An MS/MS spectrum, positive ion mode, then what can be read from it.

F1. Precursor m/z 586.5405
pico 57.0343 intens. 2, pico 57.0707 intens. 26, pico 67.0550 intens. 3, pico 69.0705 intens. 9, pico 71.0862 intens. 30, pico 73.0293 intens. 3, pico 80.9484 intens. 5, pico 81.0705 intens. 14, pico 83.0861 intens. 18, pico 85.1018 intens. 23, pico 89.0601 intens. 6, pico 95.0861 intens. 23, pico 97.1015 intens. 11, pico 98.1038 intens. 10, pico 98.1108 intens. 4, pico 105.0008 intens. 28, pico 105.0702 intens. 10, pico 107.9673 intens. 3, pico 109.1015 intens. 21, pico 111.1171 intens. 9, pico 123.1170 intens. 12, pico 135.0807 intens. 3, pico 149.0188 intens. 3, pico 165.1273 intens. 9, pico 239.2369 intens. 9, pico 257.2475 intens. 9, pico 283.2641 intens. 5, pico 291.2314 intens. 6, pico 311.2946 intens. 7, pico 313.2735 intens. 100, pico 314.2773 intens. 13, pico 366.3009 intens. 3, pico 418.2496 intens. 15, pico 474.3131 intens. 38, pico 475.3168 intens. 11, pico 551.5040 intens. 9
Fragments are those of a diacylglycerol. Mass fits DG 16:0_16:0, C35H68O5, as [M+NH4]+. The spectrum gives chain length, not branching or attachment site. RT 536 s.
Peak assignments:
  551.5040 C35H67O4+ loss of H2O + NH3
  311.2946 C20H39O2+
  283.2641 C18H35O2+
  257.2475 C16H33O2+
  239.2369 C16H31O+
  165.1273 C11H17O+
  111.1171 C8H15+
  109.1015 C8H13+
  105.0702 C8H9+
  97.1015 C7H13+
  95.0861 C7H11+
  85.1018 C6H13+
  83.0861 C6H11+
  81.0705 C6H9+
  71.0862 C5H11+
  69.0705 C5H9+
  57.0707 C4H9+

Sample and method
Organism or sample type: Mus musculus
Mass spectrometer: Q Exactive Plus
Dose: 0
Material: cells
Strain: Neuro-2a
Treatment: untreated control
Project: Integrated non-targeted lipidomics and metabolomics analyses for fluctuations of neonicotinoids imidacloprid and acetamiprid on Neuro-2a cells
